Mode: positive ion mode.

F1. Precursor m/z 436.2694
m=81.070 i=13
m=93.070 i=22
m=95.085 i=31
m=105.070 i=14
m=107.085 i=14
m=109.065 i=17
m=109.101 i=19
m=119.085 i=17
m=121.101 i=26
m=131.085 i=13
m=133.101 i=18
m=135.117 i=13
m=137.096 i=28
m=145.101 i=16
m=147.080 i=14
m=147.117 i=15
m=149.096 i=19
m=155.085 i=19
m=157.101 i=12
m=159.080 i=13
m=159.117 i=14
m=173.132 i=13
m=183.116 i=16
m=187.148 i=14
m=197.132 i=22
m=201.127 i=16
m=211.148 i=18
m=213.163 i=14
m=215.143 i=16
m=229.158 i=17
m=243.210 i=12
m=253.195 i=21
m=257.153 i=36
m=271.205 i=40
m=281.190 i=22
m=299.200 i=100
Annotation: C24H38NO6+; most likely C24H34O6 as [M+NH4]+. No structure assigned. Observed at 655 s.
Peak assignments: 81.070 = C6H9+; 93.070 = C7H9+; 95.085 = C7H11+; 105.070 = C8H9+; 107.085 = C8H11+; 109.065 = C7H9O+; 109.101 = C8H13+; 119.085 = C9H11+; 121.101 = C9H13+; 131.085 = C10H11+; 133.101 = C10H13+; 135.117 = C10H15+; 137.096 = C9H13O+; 145.101 = C11H13+; 147.080 = C10H11O+; 147.117 = C11H15+; 149.096 = C10H13O+; 155.085 = C12H11+; 157.101 = C12H13+; 159.080 = C11H11O+; 159.117 = C12H15+; 173.132 = C13H17+; 183.116 = C14H15+; 187.148 = C14H19+; 197.132 = C15H17+; 201.127 = C14H17O+; 211.148 = C16H19+; 213.163 = C16H21+; 215.143 = C15H19O+; 229.158 = C16H21O+; 243.210 = C18H27+; 253.195 = C19H25+; 257.153 = C17H21O2+; 271.205 = C19H27O+; 299.200 = C20H27O2+

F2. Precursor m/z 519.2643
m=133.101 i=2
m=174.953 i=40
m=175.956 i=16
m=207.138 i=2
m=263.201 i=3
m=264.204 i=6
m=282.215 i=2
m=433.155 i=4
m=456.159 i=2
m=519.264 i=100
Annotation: No annotation. Observed at 653 s.

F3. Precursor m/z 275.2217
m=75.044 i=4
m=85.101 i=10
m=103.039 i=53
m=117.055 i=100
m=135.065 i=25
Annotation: C15H31O4+; most likely C15H30O4 as [M+H]+. No structure assigned. Observed at 654 s.
Peak assignments: 75.044 = C3H7O2+; 85.101 = C6H13+; 103.039 = C4H7O3+; 117.055 = C5H9O3+; 135.065 = C5H11O4+

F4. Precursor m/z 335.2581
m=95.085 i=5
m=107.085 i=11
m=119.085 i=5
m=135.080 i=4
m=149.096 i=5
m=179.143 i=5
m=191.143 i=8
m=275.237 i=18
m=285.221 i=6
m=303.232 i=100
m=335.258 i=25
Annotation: C21H35O3+; most likely C21H34O3 as [M+H]+. No structure assigned. Observed at 661 s.
Peak assignments: 95.085 = C7H11+; 107.085 = C8H11+; 119.085 = C9H11+; 135.080 = C9H11O+; 149.096 = C10H13O+; 179.143 = C12H19O+; 191.143 = C13H19O+; 275.237 = C19H31O+ (loss of C2H4O2); 285.221 = C20H29O+ (loss of CH6O2); 303.232 = C20H31O2+ (loss of CH4O); 335.258 = C21H35O3+ precursor

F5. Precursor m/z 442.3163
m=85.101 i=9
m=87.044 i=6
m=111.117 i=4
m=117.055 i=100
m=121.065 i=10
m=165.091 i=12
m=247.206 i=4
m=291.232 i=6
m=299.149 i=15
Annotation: Ion formula C24H44NO6+; adduct and structure open. Likely class: Phenol ethers. Observed at 660 s.
Peak assignments: 85.101 = C6H13+; 87.044 = C4H7O2+; 111.117 = C8H15+; 117.055 = C5H9O3+; 121.065 = C8H9O+; 165.091 = C10H13O2+; 247.206 = C17H27O+; 291.232 = C19H31O2+; 299.149 = C15H23O6+

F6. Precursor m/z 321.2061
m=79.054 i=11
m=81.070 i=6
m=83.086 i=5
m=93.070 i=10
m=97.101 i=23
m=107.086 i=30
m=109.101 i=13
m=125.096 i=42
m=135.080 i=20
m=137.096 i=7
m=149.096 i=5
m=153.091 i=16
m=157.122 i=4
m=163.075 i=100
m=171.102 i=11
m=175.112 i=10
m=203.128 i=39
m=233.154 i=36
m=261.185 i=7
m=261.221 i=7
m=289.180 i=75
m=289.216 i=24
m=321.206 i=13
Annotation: C19H29O4+; most likely C19H28O4 as [M+H]+. No structure assigned. Observed at 654 s.
Peak assignments: 79.054 = C6H7+; 81.070 = C6H9+; 83.086 = C6H11+; 93.070 = C7H9+; 97.101 = C7H13+; 107.086 = C8H11+; 109.101 = C8H13+; 125.096 = C8H13O+; 135.080 = C9H11O+; 137.096 = C9H13O+; 149.096 = C10H13O+; 153.091 = C9H13O2+; 157.122 = C9H17O2+; 163.075 = C10H11O2+; 171.102 = C9H15O3+; 175.112 = C12H15O+; 203.128 = C10H19O4+; 233.154 = C15H21O2+ (loss of C4H8O2); 261.185 = C17H25O2+ (loss of C2H4O2); 289.180 = C18H25O3+ (loss of CH4O); 321.206 = C19H29O4+ precursor

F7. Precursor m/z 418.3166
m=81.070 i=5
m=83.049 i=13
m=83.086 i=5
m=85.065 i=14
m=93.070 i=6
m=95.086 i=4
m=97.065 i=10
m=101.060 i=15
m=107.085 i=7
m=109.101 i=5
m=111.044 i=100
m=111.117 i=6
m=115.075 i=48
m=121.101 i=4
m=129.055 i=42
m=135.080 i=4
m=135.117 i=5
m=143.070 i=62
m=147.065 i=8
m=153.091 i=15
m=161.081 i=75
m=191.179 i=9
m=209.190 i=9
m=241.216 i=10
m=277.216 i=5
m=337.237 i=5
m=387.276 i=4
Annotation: C22H44NO6+; most likely C22H40O6 as [M+NH4]+. No structure assigned. Likely class: Fatty Acyls. Observed at 666 s.
Peak assignments: 81.070 = C6H9+; 83.049 = C5H7O+; 83.086 = C6H11+; 85.065 = C5H9O+; 93.070 = C7H9+; 95.086 = C7H11+; 97.065 = C6H9O+; 101.060 = C5H9O2+; 107.085 = C8H11+; 109.101 = C8H13+; 111.044 = C6H7O2+; 111.117 = C8H15+; 115.075 = C6H11O2+; 121.101 = C9H13+; 129.055 = C6H9O3+; 135.080 = C9H11O+; 135.117 = C10H15+; 143.070 = C7H11O3+; 147.065 = C6H11O4+; 153.091 = C9H13O2+; 161.081 = C7H13O4+; 191.179 = C14H23+; 209.190 = C14H25O+; 241.216 = C15H29O2+; 337.237 = C20H33O4+ (loss of C2H11NO2)

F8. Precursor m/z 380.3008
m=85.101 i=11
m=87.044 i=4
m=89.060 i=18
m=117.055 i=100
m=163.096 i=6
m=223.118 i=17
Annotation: C19H42NO6+; most likely C19H38O6 as [M+NH4]+. No structure assigned. Observed at 649 s.
Candidates for C19H38O6 [M+NH4]+, with the chance of each: methyl 2-[2-[2-(2-decoxyethoxy)ethoxy]ethoxy]acetate, CCCCCCCCCCOCCOCCOCCOCC(=O)OC: 46%; none of these: 54%
Peak assignments: 85.101 = C6H13+; 87.044 = C4H7O2+; 89.060 = C4H9O2+; 117.055 = C5H9O3+; 163.096 = C7H15O4+; 223.118 = C9H19O6+

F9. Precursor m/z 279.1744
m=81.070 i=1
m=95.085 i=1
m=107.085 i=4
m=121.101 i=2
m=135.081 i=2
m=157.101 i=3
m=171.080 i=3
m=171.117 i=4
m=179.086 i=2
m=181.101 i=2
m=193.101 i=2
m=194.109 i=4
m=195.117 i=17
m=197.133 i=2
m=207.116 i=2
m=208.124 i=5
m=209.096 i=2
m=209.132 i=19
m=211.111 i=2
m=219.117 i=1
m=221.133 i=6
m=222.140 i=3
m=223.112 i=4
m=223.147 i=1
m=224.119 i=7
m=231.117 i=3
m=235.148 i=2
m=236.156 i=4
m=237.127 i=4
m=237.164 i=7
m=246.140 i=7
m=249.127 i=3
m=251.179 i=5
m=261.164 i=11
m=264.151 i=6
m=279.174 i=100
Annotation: Ion formula C20H23O+; adduct and structure open. Observed at 660 s.
Peak assignments: 81.070 = C6H9+; 95.085 = C7H11+; 107.085 = C8H11+; 121.101 = C9H13+; 135.081 = C9H11O+; 157.101 = C12H13+; 171.080 = C12H11O+; 171.117 = C13H15+; 179.086 = C14H11+; 181.101 = C14H13+ (loss of C6H10O); 193.101 = C15H13+ (loss of C5H10O); 194.109 = C15H14+•; 195.117 = C15H15+ (loss of C5H8O); 197.133 = C15H17+ (loss of C5H6O); 207.116 = C16H15+ (loss of C4H8O); 208.124 = C16H16+•; 209.096 = C15H13O+ (loss of C5H10); 209.132 = C16H17+ (loss of C4H6O); 211.111 = C15H15O+ (loss of C5H8); 219.117 = C17H15+ (loss of C3H8O); 221.133 = C17H17+ (loss of C3H6O); 222.140 = C17H18+•; 223.112 = C16H15O+ (loss of C4H8); 224.119 = C16H16O+•; 231.117 = C18H15+ (loss of C2H8O); 235.148 = C18H19+ (loss of C2H4O); 236.156 = C18H20+•; 237.127 = C17H17O+ (loss of C3H6); 237.164 = C18H21+ (loss of C2H2O); 246.140 = C19H18+•; 249.127 = C18H17O+ (loss of C2H6); 251.179 = C19H23+ (loss of CO); 261.164 = C20H21+ (loss of H2O); 264.151 = C19H20O+•; 279.174 = C20H23O+ precursor

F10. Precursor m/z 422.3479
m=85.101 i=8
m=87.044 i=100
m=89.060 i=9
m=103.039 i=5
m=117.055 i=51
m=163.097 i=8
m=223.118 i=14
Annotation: C22H48NO6+; most likely C22H44O6 as [M+NH4]+. No structure assigned. Observed at 673 s.
Candidates for C22H44O6 [M+NH4]+, with the chance of each: methyl 2-[2-[2-(2-tridecoxyethoxy)ethoxy]ethoxy]acetate, CCCCCCCCCCCCCOCCOCCOCCOCC(=O)OC: 14%; methyl 3-[2-[2-(2-dodecoxyethoxy)ethoxy]ethoxy]propanoate, CCCCCCCCCCCCOCCOCCOCCOCCC(=O)OC: 5%; none of these: 81%
Peak assignments: 85.101 = C6H13+; 87.044 = C4H7O2+; 103.039 = C4H7O3+; 117.055 = C5H9O3+; 163.097 = C7H15O4+; 223.118 = C9H19O6+

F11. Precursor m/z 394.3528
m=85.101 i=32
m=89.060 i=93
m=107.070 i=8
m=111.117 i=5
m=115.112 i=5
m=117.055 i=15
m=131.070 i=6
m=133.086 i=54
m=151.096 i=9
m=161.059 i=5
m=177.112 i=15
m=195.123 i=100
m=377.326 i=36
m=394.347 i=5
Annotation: C21H48NO5+; most likely C21H44O5 as [M+NH4]+. No structure assigned. Likely class: Organooxygen compounds. Observed at 658 s.
Candidates for C21H44O5 [M+NH4]+, with the chance of each: 2-[2-[2-(2-tridecoxyethoxy)ethoxy]ethoxy]ethanol, CCCCCCCCCCCCCOCCOCCOCCOCCO: 13%; 2-[2-[2-(2-tridecan-7-yloxyethoxy)ethoxy]ethoxy]ethanol, CCCCCCC(CCCCCC)OCCOCCOCCOCCO: 6%; CCCCCCCCCCCC(C)OCCOCCOCCOCCO (in silico): 4%; none of these: 77%
Peak assignments: 85.101 = C6H13+; 107.070 = C4H11O3+; 111.117 = C8H15+; 115.112 = C7H15O+; 117.055 = C5H9O3+; 131.070 = C6H11O3+; 151.096 = C6H15O4+; 195.123 = C8H19O5+; 377.326 = C21H45O5+ (loss of NH3)

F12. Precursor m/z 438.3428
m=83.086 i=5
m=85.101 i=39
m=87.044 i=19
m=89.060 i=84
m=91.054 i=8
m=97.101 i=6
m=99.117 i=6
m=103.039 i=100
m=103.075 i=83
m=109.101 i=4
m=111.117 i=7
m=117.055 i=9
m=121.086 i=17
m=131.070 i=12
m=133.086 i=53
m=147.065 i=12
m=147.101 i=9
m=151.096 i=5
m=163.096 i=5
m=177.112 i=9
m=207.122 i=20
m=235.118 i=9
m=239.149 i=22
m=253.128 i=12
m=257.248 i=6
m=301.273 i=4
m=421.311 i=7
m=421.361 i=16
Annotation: C22H48NO7+; most likely C22H44O7 as [M+NH4]+. No structure assigned. Observed at 651 s.
Candidates for C22H44O7 [M+NH4]+, with the chance of each: 3,6,9,12,15-Pentaoxaheptacosanoicacid, CCCCCCCCCCCCOCCOCCOCCOCCOCC(=O)O: 30%; CCCCCCCCCCCCOC(=O)COCCOCCOCCOCCO (in silico): 3%; none of these: 67%
Peak assignments: 83.086 = C6H11+; 85.101 = C6H13+; 87.044 = C4H7O2+; 89.060 = C4H9O2+; 91.054 = C7H7+; 97.101 = C7H13+; 99.117 = C7H15+; 103.039 = C4H7O3+; 103.075 = C5H11O2+; 109.101 = C8H13+; 111.117 = C8H15+; 117.055 = C5H9O3+; 121.086 = C5H13O3+; 131.070 = C6H11O3+; 133.086 = C6H13O3+; 147.065 = C6H11O4+; 147.101 = C7H15O3+; 151.096 = C6H15O4+; 163.096 = C7H15O4+; 177.112 = C8H17O4+; 207.122 = C9H19O5+; 235.118 = C10H19O6+; 239.149 = C10H23O6+; 253.128 = C10H21O7+; 257.248 = C16H33O2+; 301.273 = C18H37O3+

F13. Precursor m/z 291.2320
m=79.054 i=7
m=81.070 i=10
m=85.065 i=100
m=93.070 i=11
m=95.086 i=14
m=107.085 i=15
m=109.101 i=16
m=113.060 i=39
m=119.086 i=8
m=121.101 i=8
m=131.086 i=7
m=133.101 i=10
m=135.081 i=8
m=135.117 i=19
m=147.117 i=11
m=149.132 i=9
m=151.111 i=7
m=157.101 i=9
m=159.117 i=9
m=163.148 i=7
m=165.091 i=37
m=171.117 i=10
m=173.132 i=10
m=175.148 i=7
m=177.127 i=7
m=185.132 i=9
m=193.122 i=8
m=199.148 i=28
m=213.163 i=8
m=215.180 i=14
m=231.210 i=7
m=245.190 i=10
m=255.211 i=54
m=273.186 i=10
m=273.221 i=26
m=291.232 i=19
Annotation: C19H31O2+; most likely C19H30O2 as [M+H]+. No structure assigned. Observed at 648 s.
Peak assignments: 79.054 = C6H7+; 81.070 = C6H9+; 85.065 = C5H9O+; 93.070 = C7H9+; 95.086 = C7H11+; 107.085 = C8H11+; 109.101 = C8H13+; 113.060 = C6H9O2+; 119.086 = C9H11+; 121.101 = C9H13+; 131.086 = C10H11+; 133.101 = C10H13+; 135.081 = C9H11O+; 135.117 = C10H15+; 147.117 = C11H15+; 149.132 = C11H17+; 151.111 = C10H15O+; 157.101 = C12H13+; 159.117 = C12H15+; 163.148 = C12H19+; 165.091 = C10H13O2+; 173.132 = C13H17+; 175.148 = C13H19+; 177.127 = C12H17O+; 193.122 = C12H17O2+ (loss of C7H14); 213.163 = C16H21+ (loss of C3H10O2); 215.180 = C16H23+ (loss of C3H8O2); 231.210 = C17H27+ (loss of C2H4O2); 245.190 = C17H25O+ (loss of C2H6O); 255.211 = C19H27+ (loss of 2 H2O); 273.221 = C19H29O+ (loss of H2O); 291.232 = C19H31O2+ precursor

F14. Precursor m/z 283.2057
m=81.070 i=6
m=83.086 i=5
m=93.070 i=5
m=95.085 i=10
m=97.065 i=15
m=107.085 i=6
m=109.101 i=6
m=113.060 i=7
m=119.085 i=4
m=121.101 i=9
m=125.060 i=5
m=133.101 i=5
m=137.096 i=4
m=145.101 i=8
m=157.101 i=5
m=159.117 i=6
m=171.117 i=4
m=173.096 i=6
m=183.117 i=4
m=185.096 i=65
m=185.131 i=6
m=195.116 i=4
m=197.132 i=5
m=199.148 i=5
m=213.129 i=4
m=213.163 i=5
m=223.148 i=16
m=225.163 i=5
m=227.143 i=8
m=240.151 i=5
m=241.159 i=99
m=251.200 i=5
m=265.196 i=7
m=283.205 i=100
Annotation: Ion formula C20H27O+; adduct and structure open. Likely class: Prenol lipids. Observed at 660 s.
Peak assignments: 81.070 = C6H9+; 83.086 = C6H11+; 93.070 = C7H9+; 95.085 = C7H11+; 97.065 = C6H9O+; 107.085 = C8H11+; 109.101 = C8H13+; 119.085 = C9H11+; 121.101 = C9H13+; 133.101 = C10H13+; 137.096 = C9H13O+; 145.101 = C11H13+; 157.101 = C12H13+; 159.117 = C12H15+; 171.117 = C13H15+; 173.096 = C12H13O+; 183.117 = C14H15+; 185.096 = C13H13O+ (loss of C7H14); 195.116 = C15H15+ (loss of C5H12O); 197.132 = C15H17+ (loss of C5H10O); 199.148 = C15H19+ (loss of C5H8O); 213.163 = C16H21+ (loss of C4H6O); 223.148 = C17H19+ (loss of C3H8O); 225.163 = C17H21+ (loss of C3H6O); 227.143 = C16H19O+ (loss of C4H8); 241.159 = C17H21O+ (loss of C3H6); 265.196 = C20H25+ (loss of H2O); 283.205 = C20H27O+ precursor

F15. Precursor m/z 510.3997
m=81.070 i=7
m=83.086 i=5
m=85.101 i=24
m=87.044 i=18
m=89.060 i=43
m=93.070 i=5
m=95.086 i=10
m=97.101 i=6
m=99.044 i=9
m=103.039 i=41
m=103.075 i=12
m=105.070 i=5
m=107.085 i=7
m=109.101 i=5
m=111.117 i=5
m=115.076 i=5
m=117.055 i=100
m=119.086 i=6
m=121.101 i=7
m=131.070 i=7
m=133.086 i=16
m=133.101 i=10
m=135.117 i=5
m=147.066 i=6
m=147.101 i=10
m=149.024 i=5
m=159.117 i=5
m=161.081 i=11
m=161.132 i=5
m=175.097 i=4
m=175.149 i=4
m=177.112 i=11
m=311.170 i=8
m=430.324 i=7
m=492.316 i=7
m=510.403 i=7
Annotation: C26H56NO8+; most likely C26H52O8 as [M+NH4]+. No structure assigned. Likely class: Carboxylic acids and derivatives. Observed at 673 s.
Candidates for C26H52O8 [M+NH4]+, with the chance of each: CCCCCCCCCCCCCOCCOCCOCCOCCOCCOCC(=O)OC: 52%; none of these: 48%
Peak assignments: 81.070 = C6H9+; 83.086 = C6H11+; 85.101 = C6H13+; 87.044 = C4H7O2+; 89.060 = C4H9O2+; 93.070 = C7H9+; 95.086 = C7H11+; 97.101 = C7H13+; 99.044 = C5H7O2+; 103.039 = C4H7O3+; 103.075 = C5H11O2+; 105.070 = C8H9+; 107.085 = C8H11+; 109.101 = C8H13+; 111.117 = C8H15+; 115.076 = C6H11O2+; 117.055 = C5H9O3+; 119.086 = C9H11+; 121.101 = C9H13+; 131.070 = C6H11O3+; 133.086 = C6H13O3+; 133.101 = C10H13+; 135.117 = C10H15+; 147.066 = C6H11O4+; 147.101 = C7H15O3+; 149.024 = C8H5O3+; 159.117 = C12H15+; 161.081 = C7H13O4+; 161.132 = C12H17+; 175.097 = C8H15O4+; 175.149 = C13H19+; 177.112 = C8H17O4+; 311.170 = C13H27O8+; 510.403 = C26H56NO8+ precursor

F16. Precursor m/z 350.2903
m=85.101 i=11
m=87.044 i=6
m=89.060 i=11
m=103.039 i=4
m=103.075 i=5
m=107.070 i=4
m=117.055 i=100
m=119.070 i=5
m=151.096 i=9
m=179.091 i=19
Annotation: C18H40NO5+; most likely C18H36O5 as [M+NH4]+. No structure assigned. Likely class: Carboxylic acids and derivatives. Observed at 662 s.
Candidates for C18H36O5 [M+NH4]+, with the chance of each: CCCCCCCCCCCOCCOCCOCC(=O)OC (in silico): 8%; CCCCCCCCCCCOCCOCCOCCOC=O (in silico): 4%; none of these: 88%
Peak assignments: 85.101 = C6H13+; 87.044 = C4H7O2+; 103.039 = C4H7O3+; 103.075 = C5H11O2+; 107.070 = C4H11O3+; 117.055 = C5H9O3+; 119.070 = C5H11O3+; 151.096 = C6H15O4+; 179.091 = C7H15O5+

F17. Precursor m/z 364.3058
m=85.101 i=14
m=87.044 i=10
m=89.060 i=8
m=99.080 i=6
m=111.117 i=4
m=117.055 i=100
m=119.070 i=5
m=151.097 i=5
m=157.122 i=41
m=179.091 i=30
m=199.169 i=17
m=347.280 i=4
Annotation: Tentative composition C19H42NO5+. Observed at 664 s.
Peak assignments: 85.101 = C6H13+; 87.044 = C4H7O2+; 99.080 = C6H11O+; 111.117 = C8H15+; 117.055 = C5H9O3+; 119.070 = C5H11O3+; 151.097 = C6H15O4+; 157.122 = C9H17O2+; 179.091 = C7H15O5+; 199.169 = C12H23O2+; 347.280 = C19H39O5+ (loss of NH3)

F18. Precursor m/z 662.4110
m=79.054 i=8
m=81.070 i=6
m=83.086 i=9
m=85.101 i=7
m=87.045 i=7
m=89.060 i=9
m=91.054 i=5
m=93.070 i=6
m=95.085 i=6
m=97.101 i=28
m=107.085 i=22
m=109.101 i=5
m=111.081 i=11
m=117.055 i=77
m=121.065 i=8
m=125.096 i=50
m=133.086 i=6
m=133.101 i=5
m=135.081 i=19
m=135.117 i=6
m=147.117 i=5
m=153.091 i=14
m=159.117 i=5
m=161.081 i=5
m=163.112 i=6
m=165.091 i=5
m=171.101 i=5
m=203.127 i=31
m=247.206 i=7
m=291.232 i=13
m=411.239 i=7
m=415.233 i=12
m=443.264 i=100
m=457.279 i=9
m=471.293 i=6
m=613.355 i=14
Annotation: C33H60NO12+; most likely C33H56O12 as [M+NH4]+. No structure assigned. Observed at 655 s.
Candidates for C33H56O12 [M+NH4]+, with the chance of each: COC(=O)CCCCCCCC(=O)OCC(COC(=O)CCCCCCCC(=O)OC)OC(=O)CCCCCCCC(=O)OC (in silico): 17%; none of these: 83%
Peak assignments: 79.054 = C6H7+; 81.070 = C6H9+; 83.086 = C6H11+; 85.101 = C6H13+; 87.045 = C4H7O2+; 89.060 = C4H9O2+; 91.054 = C7H7+; 93.070 = C7H9+; 95.085 = C7H11+; 97.101 = C7H13+; 107.085 = C8H11+; 109.101 = C8H13+; 111.081 = C7H11O+; 117.055 = C5H9O3+; 121.065 = C8H9O+; 125.096 = C8H13O+; 133.086 = C6H13O3+; 133.101 = C10H13+; 135.081 = C9H11O+; 135.117 = C10H15+; 147.117 = C11H15+; 153.091 = C9H13O2+; 159.117 = C12H15+; 161.081 = C7H13O4+; 163.112 = C11H15O+; 165.091 = C10H13O2+; 171.101 = C9H15O3+; 203.127 = C10H19O4+; 247.206 = C17H27O+; 291.232 = C19H31O2+; 411.239 = C22H35O7+; 415.233 = C21H35O8+; 443.264 = C23H39O8+; 457.279 = C24H41O8+

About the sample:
Source given for the study: environmental samples
Acquired on: Q Exactive
Preparation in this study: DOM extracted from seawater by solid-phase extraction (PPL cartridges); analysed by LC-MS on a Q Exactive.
Extract: solid-phase extraction (PPL)
Setting: coral reef
Method: Q Exactive LC-MS
Material: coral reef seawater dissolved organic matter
Project: DOM - Curacao Coral Reef
Tags: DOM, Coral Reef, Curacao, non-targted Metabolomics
